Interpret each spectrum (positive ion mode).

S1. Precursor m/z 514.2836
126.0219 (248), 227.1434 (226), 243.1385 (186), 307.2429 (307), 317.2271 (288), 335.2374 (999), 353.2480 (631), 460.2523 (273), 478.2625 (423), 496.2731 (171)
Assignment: Ion formula C26H44NO7S+; adduct and structure open. Likely class: Steroids and steroid derivatives. tR 364 s.

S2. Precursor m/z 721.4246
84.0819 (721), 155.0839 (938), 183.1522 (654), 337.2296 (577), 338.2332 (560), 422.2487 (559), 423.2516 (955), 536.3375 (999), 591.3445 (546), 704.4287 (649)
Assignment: Not annotated. tR 364 s.

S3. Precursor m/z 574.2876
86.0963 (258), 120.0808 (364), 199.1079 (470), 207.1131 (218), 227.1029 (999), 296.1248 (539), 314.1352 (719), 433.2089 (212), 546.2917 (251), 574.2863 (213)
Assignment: Ion C28H40N5O8+, likely [M+H]+ of C28H39N5O8; structure open. Likely class: Carboxylic acids and derivatives. tR 364 s.
Chance of each structure for C28H39N5O8 [M+H]+: CCC(C)C1NC(=O)C(Cc2ccccc2)NC(=O)C(CO)NC(=O)C(CCC(=O)O)NC(=O)C2CCCN2C1=O (in silico): 0.09; CC(C)CC1NC(=O)C(Cc2ccccc2)NC(=O)C(CO)NC(=O)C(CCC(=O)O)NC(=O)C2CCCN2C1=O (in silico): 0.03; none of these: 0.88

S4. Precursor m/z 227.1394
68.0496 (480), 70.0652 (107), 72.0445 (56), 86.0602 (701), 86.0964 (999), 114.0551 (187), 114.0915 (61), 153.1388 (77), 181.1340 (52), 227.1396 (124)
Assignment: Tentative: cyclo(L-Leu-L-4-Hyp) (C11H18N2O3, [M+H]+), CC(C)CC1NC(=O)C2CC(O)CN2C1=O, or a close isomer. Class: Organic acids and derivatives / Carboxylic acids and derivatives. tR 366 s.

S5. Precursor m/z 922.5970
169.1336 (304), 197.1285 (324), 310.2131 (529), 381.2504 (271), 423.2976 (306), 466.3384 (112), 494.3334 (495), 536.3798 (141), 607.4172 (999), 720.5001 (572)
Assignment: Unassigned. tR 367 s.

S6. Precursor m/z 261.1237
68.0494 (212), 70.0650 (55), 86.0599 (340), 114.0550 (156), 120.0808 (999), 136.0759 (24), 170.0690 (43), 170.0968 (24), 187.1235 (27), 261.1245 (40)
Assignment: Level 3: C14H16N2O3 | [M+H]+ | cyclo(Phe-4-Hyp) or isomer | O=C1NC(Cc2ccccc2)C(=O)N2CC(O)CC12. Class: Organic acids and derivatives / Carboxylic acids and derivatives. tR 369 s.

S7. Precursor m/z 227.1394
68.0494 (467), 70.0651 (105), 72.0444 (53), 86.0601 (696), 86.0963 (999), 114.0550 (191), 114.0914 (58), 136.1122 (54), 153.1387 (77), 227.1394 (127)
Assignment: Level 2: cyclo(L-Leu-L-4-Hyp) | C11H18N2O3 | [M+H]+ | OC1CC2C(=O)NC(CC(C)C)C(=O)N2C1 Regioisomers cannot be ruled out by MS2. (Organic acids and derivatives > Carboxylic acids and derivatives). tR 370 s.

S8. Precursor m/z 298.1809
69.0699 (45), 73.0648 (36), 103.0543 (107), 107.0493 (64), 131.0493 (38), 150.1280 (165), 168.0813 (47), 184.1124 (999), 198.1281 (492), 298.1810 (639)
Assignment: Ion C19H24NO2+, likely [M]+ of C19H24NO2; structure open. tR 373 s.

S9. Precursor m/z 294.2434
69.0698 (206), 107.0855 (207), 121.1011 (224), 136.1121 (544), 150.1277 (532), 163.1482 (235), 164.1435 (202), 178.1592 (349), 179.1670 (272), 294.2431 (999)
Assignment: Ion C18H32NO2+, likely [M+H]+ of C18H31NO2; structure open. Likely class: Carboxylic acids and derivatives. tR 377 s.

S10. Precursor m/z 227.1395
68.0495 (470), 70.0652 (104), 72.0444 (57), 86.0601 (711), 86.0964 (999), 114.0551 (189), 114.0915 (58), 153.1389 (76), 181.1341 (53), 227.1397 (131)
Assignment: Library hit: cyclo(L-Leu-L-4-Hyp); C11H18N2O3; [M+H]+; CC(C)CC1NC(=O)C2CC(O)CN2C1=O. A positional isomer or stereoisomer could give the same spectrum. (Organic acids and derivatives / Carboxylic acids and derivatives). tR 379 s.

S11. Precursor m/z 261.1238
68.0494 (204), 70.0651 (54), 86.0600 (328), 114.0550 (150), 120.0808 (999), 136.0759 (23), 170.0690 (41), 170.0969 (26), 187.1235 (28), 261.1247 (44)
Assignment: Ion C14H17N2O3+, likely [M+H]+ of C14H16N2O3; structure open. Likely class: Carboxylic acids and derivatives. tR 379 s.
Chance of each structure for C14H16N2O3 [M+H]+: cyclo(Phe-4-Hyp), O=C1C(Cc2ccccc2)N=C(O)C2CC(O)CN12: 0.30; cyclo(tyrosyl-prolyl), O=C1NC(Cc2ccc(O)cc2)C(=O)N2CCCC12: 0.27; cyclo(-L-Phe-D-6-Hyp), O=C1C(Cc2ccccc2)N=C(O)C2(O)CCCN12: 0.09; O=C1NC(Cc2ccccc2)C(=O)N2CCC(O)C12: 0.03; none of these: 0.31

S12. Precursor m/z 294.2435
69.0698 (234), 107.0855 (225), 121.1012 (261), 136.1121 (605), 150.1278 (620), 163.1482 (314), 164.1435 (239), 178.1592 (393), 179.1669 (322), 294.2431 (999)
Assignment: Ion C18H32NO2+, likely [M+H]+ of C18H31NO2; structure open. Likely class: Carboxylic acids and derivatives. tR 381 s.

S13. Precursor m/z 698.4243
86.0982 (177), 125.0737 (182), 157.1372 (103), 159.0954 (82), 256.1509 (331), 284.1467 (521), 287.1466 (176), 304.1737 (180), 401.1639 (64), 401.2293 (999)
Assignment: Unassigned. tR 384 s.

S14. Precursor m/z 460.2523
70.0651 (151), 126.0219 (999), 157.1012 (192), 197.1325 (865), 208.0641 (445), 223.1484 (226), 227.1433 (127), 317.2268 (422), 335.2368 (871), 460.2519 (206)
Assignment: Tentative composition C26H38NO4S+. tR 384 s.

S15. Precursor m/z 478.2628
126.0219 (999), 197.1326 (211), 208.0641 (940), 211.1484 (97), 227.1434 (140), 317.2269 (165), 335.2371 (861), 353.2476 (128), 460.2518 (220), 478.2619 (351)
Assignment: Ion formula C26H40NO5S+; adduct and structure open. Likely class: Steroids and steroid derivatives. tR 385 s.

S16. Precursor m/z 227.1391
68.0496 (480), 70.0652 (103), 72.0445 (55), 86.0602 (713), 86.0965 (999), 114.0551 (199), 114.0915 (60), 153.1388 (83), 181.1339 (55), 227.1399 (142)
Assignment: C11H18N2O3, [M+H]+: cyclo(L-Leu-L-4-Hyp) or an isomer (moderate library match). C(C)(C)CC1NC(=O)C2CC(O)CN2C1=O. Class: Organic acids and derivatives > Carboxylic acids and derivatives. tR 386 s.

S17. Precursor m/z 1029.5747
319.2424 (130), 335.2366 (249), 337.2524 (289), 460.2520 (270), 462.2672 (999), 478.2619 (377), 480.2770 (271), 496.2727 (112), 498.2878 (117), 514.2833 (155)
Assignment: No annotation. tR 387 s.

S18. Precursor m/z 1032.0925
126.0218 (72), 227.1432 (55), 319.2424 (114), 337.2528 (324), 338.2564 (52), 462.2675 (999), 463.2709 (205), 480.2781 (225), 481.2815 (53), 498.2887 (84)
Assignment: No annotation. tR 389 s.

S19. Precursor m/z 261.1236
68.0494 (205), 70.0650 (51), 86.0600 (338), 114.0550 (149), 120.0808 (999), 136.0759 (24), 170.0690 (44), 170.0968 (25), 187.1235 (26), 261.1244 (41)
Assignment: Formula C14H16N2O3, ion [M+H]+. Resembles cyclo(Phe-4-Hyp) (O=C1NC(Cc2ccccc2)C(=O)N2CC(O)CC12) but not peak for peak; possibly an isomer. Class: Organic acids and derivatives > Carboxylic acids and derivatives. tR 391 s.

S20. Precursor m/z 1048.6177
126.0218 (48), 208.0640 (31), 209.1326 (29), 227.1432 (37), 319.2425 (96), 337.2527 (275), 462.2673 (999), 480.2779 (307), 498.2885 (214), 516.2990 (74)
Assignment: Ion formula C52H94N3O14S2+; adduct and structure open. Another ion of the same compound would help confirm this. tR 394 s.

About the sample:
Species: Burkholderia
Mass spectrometer: Orbitrap ID-X
Preparation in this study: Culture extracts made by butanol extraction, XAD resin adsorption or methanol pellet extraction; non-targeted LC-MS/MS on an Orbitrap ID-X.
Medium: 2S4G
Extract: butanol
Method: Orbitrap ID-X LC-MS/MS
Project: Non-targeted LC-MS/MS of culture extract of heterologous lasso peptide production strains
